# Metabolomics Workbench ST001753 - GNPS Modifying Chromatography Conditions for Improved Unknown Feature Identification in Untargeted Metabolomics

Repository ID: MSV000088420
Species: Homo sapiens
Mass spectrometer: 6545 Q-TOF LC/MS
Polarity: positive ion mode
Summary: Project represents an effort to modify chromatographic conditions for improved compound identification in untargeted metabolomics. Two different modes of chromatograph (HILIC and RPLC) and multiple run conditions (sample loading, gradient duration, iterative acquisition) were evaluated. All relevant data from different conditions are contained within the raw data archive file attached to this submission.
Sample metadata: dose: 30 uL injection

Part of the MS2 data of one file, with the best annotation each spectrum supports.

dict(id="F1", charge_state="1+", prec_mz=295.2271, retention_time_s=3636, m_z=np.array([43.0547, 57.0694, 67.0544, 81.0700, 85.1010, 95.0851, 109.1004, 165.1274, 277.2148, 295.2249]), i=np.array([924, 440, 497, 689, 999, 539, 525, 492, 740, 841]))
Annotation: C18H31O3+; most likely C18H30O3 as [M+H]+. No structure assigned.
Possible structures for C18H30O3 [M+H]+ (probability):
  1-hydroxyoctadeca-8,10-diene-7,12-dione, CCCCCCC(=O)C=CC=CC(=O)CCCCCCO, p=0.06
  8-(5-hexylfuran-2-yl)octanoic acid, CCCCCCc1ccc(CCCCCCCC(=O)O)o1, p=0.06
  not listed, p=0.88
Peak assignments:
  43.0547 = C3H7+
  57.0694 = C4H9+
  67.0544 = C5H7+
  81.0700 = C6H9+
  85.1010 = C6H13+
  95.0851 = C7H11+
  109.1004 = C8H13+
  165.1274 = C11H17O+
  277.2148 = C18H29O2+
  295.2249 = precursor

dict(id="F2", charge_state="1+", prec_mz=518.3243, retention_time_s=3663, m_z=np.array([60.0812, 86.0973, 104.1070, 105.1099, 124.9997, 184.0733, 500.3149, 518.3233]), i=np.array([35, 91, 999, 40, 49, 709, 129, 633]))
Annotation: Lipid: LPC 18:3 (C26H48NO7P, [M+H]+).
Peak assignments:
  86.0973 = C5H12N+
  104.1070 = C5H14NO+
  124.9997 = C2H6O4P+
  184.0733 = C5H15NO4P+
  500.3149 = C26H47NO6P+
  518.3233 = precursor

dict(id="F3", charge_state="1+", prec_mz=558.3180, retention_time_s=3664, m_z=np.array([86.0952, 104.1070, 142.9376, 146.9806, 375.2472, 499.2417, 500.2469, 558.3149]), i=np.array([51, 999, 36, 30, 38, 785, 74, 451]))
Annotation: C26H50NNaO8P+; most likely C26H50NO8P as [M+Na]+. No structure assigned. Likely class: Glycerophospholipids.
Peak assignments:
  104.1070 = C5H14NO+
  499.2417 = C23H41NaO8P+
  558.3149 = precursor

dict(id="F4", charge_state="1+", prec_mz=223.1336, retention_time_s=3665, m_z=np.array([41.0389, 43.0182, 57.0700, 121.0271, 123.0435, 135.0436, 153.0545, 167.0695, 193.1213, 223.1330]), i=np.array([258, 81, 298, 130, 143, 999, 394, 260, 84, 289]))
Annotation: Composition C13H19O3+; not identified further.
Peak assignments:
  41.0389 = C3H5+
  43.0182 = C2H3O+
  57.0700 = C4H9+
  123.0435 = C7H7O2+
  135.0436 = C8H7O2+
  153.0545 = C8H9O3+
  167.0695 = C9H11O3+
  193.1213 = C12H17O2+
  223.1330 = precursor

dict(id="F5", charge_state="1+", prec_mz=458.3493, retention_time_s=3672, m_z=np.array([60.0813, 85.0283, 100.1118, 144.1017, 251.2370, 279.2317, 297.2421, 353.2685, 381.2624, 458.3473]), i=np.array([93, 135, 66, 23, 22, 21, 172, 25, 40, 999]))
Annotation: Fragments are those of a acylcarnitine. Mass fits CAR 18:1;O2, C25H47NO6, as [M+H]+. The places of the oxygens and of any double bond are not determined.
Peak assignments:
  60.0813 = C3H10N+
  85.0283 = C4H5O2+
  100.1118 = C6H14N+
  144.1017 = C7H14NO2+
  251.2370 = C17H31O+
  279.2317 = C18H31O2+
  297.2421 = C18H33O3+
  353.2685 = C21H37O4+
  381.2624 = C22H37O5+
  458.3473 = precursor

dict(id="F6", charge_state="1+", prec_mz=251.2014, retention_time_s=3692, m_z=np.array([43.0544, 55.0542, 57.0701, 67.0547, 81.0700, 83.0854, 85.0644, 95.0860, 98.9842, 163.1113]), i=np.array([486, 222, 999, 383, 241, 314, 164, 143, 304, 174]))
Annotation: Composition C16H27O2+; not identified further.
Peak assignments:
  43.0544 = C3H7+
  55.0542 = C4H7+
  57.0701 = C4H9+
  67.0547 = C5H7+
  81.0700 = C6H9+
  83.0854 = C6H11+
  85.0644 = C5H9O+
  95.0860 = C7H11+
  163.1113 = C11H15O+

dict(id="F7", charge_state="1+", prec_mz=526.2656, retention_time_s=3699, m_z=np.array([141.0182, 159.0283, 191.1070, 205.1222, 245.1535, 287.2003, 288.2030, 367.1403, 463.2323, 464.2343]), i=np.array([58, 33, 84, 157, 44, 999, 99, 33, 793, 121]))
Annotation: C26H40NO10+; most likely C26H36O10 as [M+NH4]+. No structure assigned. Likely class: Prenol lipids.
Peak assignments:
  141.0182 = C6H5O4+
  191.1070 = C12H15O2+
  205.1222 = C13H17O2+
  245.1535 = C16H21O2+
  287.2003 = C19H27O2+
  463.2323 = C25H35O8+

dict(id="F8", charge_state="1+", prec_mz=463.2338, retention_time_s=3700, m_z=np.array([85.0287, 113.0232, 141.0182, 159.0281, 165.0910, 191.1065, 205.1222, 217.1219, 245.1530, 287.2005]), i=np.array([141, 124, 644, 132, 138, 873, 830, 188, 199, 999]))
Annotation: Composition C25H35O8+; not identified further.
Peak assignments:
  85.0287 = C4H5O2+
  113.0232 = C5H5O3+
  141.0182 = C6H5O4+
  159.0281 = C6H7O5+
  165.0910 = C10H13O2+
  191.1065 = C12H15O2+
  205.1222 = C13H17O2+
  217.1219 = C14H17O2+
  245.1530 = C16H21O2+
  287.2005 = C19H27O2+

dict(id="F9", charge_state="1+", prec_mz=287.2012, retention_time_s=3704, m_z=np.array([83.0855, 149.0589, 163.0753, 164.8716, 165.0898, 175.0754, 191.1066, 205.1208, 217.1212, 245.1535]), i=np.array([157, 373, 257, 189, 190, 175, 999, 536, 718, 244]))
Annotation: Composition C19H27O2+; not identified further. Likely class: Prenol lipids.
Peak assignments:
  83.0855 = C6H11+
  149.0589 = C9H9O2+
  163.0753 = C10H11O2+
  175.0754 = C11H11O2+
  191.1066 = C12H15O2+
  217.1212 = C14H17O2+
  245.1535 = C16H21O2+

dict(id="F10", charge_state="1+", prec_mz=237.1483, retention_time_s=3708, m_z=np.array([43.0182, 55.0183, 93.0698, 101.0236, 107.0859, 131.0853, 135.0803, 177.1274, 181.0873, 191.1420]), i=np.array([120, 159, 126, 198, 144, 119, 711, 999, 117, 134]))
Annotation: Composition C14H21O3+; not identified further.
Peak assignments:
  43.0182 = C2H3O+
  55.0183 = C3H3O+
  93.0698 = C7H9+
  101.0236 = C4H5O3+
  107.0859 = C8H11+
  131.0853 = C10H11+
  135.0803 = C9H11O+
  177.1274 = C12H17O+
  191.1420 = C13H19O+

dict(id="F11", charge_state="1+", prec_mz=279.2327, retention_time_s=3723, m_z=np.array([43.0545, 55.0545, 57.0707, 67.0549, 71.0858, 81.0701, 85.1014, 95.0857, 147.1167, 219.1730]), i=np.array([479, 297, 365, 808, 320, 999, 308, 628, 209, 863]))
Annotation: Composition C18H31O2+; not identified further.
Peak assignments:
  43.0545 = C3H7+
  55.0545 = C4H7+
  57.0707 = C4H9+
  67.0549 = C5H7+
  71.0858 = C5H11+
  81.0701 = C6H9+
  85.1014 = C6H13+
  95.0857 = C7H11+
  147.1167 = C11H15+

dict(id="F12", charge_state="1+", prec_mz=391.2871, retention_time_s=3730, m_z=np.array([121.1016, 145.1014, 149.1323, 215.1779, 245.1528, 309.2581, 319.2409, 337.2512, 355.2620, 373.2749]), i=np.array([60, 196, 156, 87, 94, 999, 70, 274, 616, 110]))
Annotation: 12-Ketolithocholic acid, C24H38O4, [M+H]+, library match (level 2). SMILES CC(CCC(=O)O)C1CCC2C3CCC4CC(O)CCC4(C)C3CC(=O)C12C. Class: Lipids and lipid-like molecules > Steroids and steroid derivatives.
Peak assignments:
  121.1016 = C9H13+
  145.1014 = C11H13+
  149.1323 = C11H17+
  245.1528 = C16H21O2+
  309.2581 = C23H33+
  319.2409 = C24H31+
  337.2512 = C24H33O+
  355.2620 = C24H35O2+
  373.2749 = C24H37O3+

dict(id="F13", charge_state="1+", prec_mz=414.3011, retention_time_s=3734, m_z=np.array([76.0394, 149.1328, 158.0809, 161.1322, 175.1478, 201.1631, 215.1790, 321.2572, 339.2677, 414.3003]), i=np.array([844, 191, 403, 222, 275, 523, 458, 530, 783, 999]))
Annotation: Composition C26H40NO3+; not identified further. Likely class: Steroids and steroid derivatives.
Peak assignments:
  76.0394 = C2H6NO2+
  149.1328 = C11H17+
  158.0809 = C7H12NO3+
  161.1322 = C12H17+
  175.1478 = C13H19+
  201.1631 = C15H21+
  215.1790 = C16H23+
  321.2572 = C24H33+
  339.2677 = C24H35O+
  414.3003 = precursor

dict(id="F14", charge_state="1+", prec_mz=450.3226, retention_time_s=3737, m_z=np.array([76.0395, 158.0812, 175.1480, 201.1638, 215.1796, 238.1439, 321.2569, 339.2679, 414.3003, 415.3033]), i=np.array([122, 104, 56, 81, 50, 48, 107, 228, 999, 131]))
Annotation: C26H43NO5, seen as [M+H]+. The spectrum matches Glycoursodeoxycholic acid, CC(CCC(=O)NCC(=O)O)C1CCC2C3C(O)CC4CC(O)CCC4(C)C3CCC12C (MSI level 2). The isomer glycodeoxycholic acid (CC(CCC(=O)NCC(=O)O)C1CCC2C3CCC4CC(O)CCC4(C)C3CC(O)C12C) fits about as well. Belongs to Lipids and lipid-like molecules / Steroids and steroid derivatives.
Peak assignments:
  76.0395 = C2H6NO2+
  158.0812 = C7H12NO3+
  175.1480 = C13H19+
  201.1638 = C15H21+
  215.1796 = C16H23+
  238.1439 = C13H20NO3+
  321.2569 = C24H33+
  339.2679 = C24H35O+
  414.3003 = C26H40NO3+

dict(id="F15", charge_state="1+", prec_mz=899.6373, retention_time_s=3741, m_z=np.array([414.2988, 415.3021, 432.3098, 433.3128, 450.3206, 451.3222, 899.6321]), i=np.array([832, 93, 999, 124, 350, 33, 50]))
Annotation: Composition C52H87N2O10+; not identified further. Likely class: Steroids and steroid derivatives.
Peak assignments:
  414.2988 = C26H40NO3+
  432.3098 = C26H42NO4+
  450.3206 = C26H44NO5+
  899.6321 = precursor

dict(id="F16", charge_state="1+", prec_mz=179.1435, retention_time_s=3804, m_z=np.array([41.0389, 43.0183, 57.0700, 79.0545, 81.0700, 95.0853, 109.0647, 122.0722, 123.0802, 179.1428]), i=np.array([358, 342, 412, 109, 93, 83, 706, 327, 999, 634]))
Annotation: Composition C12H19O+; not identified further.
Peak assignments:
  41.0389 = C3H5+
  43.0183 = C2H3O+
  57.0700 = C4H9+
  79.0545 = C6H7+
  81.0700 = C6H9+
  95.0853 = C7H11+
  109.0647 = C7H9O+
  122.0722 = C8H10O+•
  123.0802 = C8H11O+
  179.1428 = precursor

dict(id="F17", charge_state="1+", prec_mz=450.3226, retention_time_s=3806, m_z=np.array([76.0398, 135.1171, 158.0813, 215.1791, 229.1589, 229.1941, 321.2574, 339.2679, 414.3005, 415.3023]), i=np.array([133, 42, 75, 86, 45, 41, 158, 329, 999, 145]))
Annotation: Glycoursodeoxycholic acid, CC(CCC(=O)NCC(=O)O)C1CCC2C3C(O)CC4CC(O)CCC4(C)C3CCC12C or a close isomer (C26H43NO5, [M+H]+). Likely class: Steroids and steroid derivatives.
Possible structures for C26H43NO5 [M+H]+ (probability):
  glycodeoxycholic acid, CC(CCC(=O)NCC(=O)O)C1CCC2C3CCC4CC(O)CCC4(C)C3CC(O)C12C, p=0.30
  Glycoursodeoxycholic acid, CC(CCC(=O)NCC(=O)O)C1CCC2C3C(O)CC4CC(O)CCC4(C)C3CCC12C, p=0.11
  not listed, p=0.59
Peak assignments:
  76.0398 = C2H6NO2+
  135.1171 = C10H15+
  158.0813 = C7H12NO3+
  215.1791 = C16H23+
  229.1589 = C16H21O+
  229.1941 = C17H25+
  321.2574 = C24H33+
  339.2679 = C24H35O+
  414.3005 = C26H40NO3+

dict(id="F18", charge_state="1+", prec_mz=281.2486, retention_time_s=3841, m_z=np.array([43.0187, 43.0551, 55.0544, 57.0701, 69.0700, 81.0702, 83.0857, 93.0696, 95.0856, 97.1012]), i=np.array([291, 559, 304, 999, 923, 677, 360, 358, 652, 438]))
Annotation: Composition C18H33O2+; not identified further.
Peak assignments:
  43.0187 = C2H3O+
  43.0551 = C3H7+
  55.0544 = C4H7+
  57.0701 = C4H9+
  69.0700 = C5H9+
  81.0702 = C6H9+
  83.0857 = C6H11+
  93.0696 = C7H9+
  95.0856 = C7H11+
  97.1012 = C7H13+

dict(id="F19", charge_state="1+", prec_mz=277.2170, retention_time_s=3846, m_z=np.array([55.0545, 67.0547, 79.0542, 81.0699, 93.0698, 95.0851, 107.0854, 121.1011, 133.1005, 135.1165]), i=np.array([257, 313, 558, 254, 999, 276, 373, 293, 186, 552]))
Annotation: Lipid FA 18:3;O (C18H30O3, [M+H-H2O]+), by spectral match. Only the carbons, unsaturation and extra oxygens of the chain are known. Belongs to fatty acid.
Peak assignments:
  55.0545 = C4H7+
  67.0547 = C5H7+
  79.0542 = C6H7+
  81.0699 = C6H9+
  93.0698 = C7H9+
  95.0851 = C7H11+
  107.0854 = C8H11+
  121.1011 = C9H13+
  133.1005 = C10H13+
  135.1165 = C10H15+

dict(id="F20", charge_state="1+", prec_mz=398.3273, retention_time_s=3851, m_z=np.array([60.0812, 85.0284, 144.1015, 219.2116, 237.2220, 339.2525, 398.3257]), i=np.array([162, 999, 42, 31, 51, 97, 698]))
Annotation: Level 3: CAR 16:1 | C23H43NO4 | [M+H]+.
Peak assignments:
  60.0812 = C3H10N+
  85.0284 = C4H5O2+
  144.1015 = C7H14NO2+
  237.2220 = C16H29O+
  339.2525 = C20H35O4+
  398.3257 = precursor

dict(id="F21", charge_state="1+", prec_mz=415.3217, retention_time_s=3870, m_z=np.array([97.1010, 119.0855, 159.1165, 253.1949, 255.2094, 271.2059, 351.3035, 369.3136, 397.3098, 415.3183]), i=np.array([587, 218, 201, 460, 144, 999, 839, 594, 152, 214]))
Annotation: Composition C27H43O3+; not identified further.
Peak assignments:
  97.1010 = C7H13+
  119.0855 = C9H11+
  159.1165 = C12H15+
  253.1949 = C19H25+
  255.2094 = C19H27+
  271.2059 = C19H27O+
  351.3035 = C26H39+
  369.3136 = C26H41O+
  397.3098 = C27H41O2+
  415.3183 = precursor

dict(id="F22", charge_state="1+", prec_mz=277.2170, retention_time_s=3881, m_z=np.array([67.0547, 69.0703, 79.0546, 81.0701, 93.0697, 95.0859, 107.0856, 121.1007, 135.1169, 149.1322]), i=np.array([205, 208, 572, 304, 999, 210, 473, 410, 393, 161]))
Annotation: Composition C18H29O2+; not identified further. Likely class: Fatty Acyls.
Peak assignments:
  67.0547 = C5H7+
  69.0703 = C5H9+
  79.0546 = C6H7+
  81.0701 = C6H9+
  93.0697 = C7H9+
  95.0859 = C7H11+
  107.0856 = C8H11+
  121.1007 = C9H13+
  135.1169 = C10H15+
  149.1322 = C11H17+

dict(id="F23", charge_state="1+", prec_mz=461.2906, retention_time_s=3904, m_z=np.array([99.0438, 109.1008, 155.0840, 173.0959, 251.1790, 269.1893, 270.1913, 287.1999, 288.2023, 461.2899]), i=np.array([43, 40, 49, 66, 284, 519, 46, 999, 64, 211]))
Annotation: C27H41O6+; most likely C27H40O6 as [M+H]+. No structure assigned. Likely class: Steroids and steroid derivatives.
Peak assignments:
  99.0438 = C5H7O2+
  109.1008 = C8H13+
  173.0959 = C12H13O+
  251.1790 = C19H23+
  269.1893 = C19H25O+
  287.1999 = C19H27O2+
  461.2899 = precursor

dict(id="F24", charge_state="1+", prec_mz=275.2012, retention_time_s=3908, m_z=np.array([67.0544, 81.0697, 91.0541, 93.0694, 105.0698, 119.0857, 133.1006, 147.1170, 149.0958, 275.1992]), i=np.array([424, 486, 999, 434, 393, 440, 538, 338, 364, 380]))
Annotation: Composition C18H27O2+; not identified further. Likely class: Fatty Acyls.
Peak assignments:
  67.0544 = C5H7+
  81.0697 = C6H9+
  91.0541 = C7H7+
  93.0694 = C7H9+
  105.0698 = C8H9+
  119.0857 = C9H11+
  133.1006 = C10H13+
  147.1170 = C11H15+
  149.0958 = C10H13O+
  275.1992 = precursor

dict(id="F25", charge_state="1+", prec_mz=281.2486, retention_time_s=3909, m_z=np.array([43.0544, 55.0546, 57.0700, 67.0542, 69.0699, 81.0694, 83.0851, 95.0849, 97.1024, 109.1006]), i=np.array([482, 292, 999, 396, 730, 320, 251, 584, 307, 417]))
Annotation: Composition C18H33O2+; not identified further.
Peak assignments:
  43.0544 = C3H7+
  55.0546 = C4H7+
  57.0700 = C4H9+
  67.0542 = C5H7+
  69.0699 = C5H9+
  81.0694 = C6H9+
  83.0851 = C6H11+
  95.0849 = C7H11+
  109.1006 = C8H13+

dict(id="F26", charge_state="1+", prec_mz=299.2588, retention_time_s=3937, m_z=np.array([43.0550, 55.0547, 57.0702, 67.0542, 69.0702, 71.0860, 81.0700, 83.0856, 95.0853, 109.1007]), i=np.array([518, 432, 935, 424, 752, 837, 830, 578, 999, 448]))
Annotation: Composition C18H35O3+; not identified further. Likely class: Fatty Acyls.
Peak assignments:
  43.0550 = C3H7+
  55.0547 = C4H7+
  57.0702 = C4H9+
  67.0542 = C5H7+
  69.0702 = C5H9+
  71.0860 = C5H11+
  81.0700 = C6H9+
  83.0856 = C6H11+
  95.0853 = C7H11+
  109.1007 = C8H13+

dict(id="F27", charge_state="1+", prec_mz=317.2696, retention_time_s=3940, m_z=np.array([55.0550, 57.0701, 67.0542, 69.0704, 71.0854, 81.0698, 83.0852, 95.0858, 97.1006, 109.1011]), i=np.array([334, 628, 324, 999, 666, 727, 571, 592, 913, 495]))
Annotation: [M+H]+ of C18H36O4. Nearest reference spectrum 9,10-Dihydroxystearic acid, CCCCCCCCC(O)C(O)CCCCCCCC(=O)O; the fit is partial, so an isomer is as likely. In shorthand, FA 18:0;O2. The spectrum does not place double bonds or branches. Class: Lipids and lipid-like molecules / Fatty Acyls.
Peak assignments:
  55.0550 = C4H7+
  57.0701 = C4H9+
  67.0542 = C5H7+
  69.0704 = C5H9+
  71.0854 = C5H11+
  81.0698 = C6H9+
  83.0852 = C6H11+
  95.0858 = C7H11+
  97.1006 = C7H13+
  109.1011 = C8H13+

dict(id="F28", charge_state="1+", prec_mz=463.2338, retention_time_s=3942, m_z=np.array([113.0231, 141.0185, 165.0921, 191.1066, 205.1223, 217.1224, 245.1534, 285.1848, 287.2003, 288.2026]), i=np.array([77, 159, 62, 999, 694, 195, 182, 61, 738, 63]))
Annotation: Composition C25H35O8+; not identified further.
Peak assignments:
  113.0231 = C5H5O3+
  141.0185 = C6H5O4+
  191.1066 = C12H15O2+
  205.1223 = C13H17O2+
  217.1224 = C14H17O2+
  245.1534 = C16H21O2+
  285.1848 = C19H25O2+
  287.2003 = C19H27O2+

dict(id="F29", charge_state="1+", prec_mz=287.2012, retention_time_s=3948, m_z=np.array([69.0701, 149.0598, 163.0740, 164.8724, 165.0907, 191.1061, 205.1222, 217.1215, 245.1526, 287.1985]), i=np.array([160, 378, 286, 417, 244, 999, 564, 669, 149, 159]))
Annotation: Composition C19H27O2+; not identified further. Likely class: Prenol lipids.
Peak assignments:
  69.0701 = C5H9+
  149.0598 = C9H9O2+
  165.0907 = C10H13O2+
  191.1061 = C12H15O2+
  205.1222 = C13H17O2+
  217.1215 = C14H17O2+
  245.1526 = C16H21O2+
  287.1985 = precursor

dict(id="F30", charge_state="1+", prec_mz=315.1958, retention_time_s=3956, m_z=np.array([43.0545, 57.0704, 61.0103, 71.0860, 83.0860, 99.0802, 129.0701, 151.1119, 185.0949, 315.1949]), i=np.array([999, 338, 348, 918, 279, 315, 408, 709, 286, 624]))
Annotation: Composition C20H27O3+; not identified further.
Peak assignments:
  43.0545 = C3H7+
  57.0704 = C4H9+
  71.0860 = C5H11+
  83.0860 = C6H11+
  99.0802 = C6H11O+
  129.0701 = C10H9+
  151.1119 = C10H15O+
  315.1949 = precursor
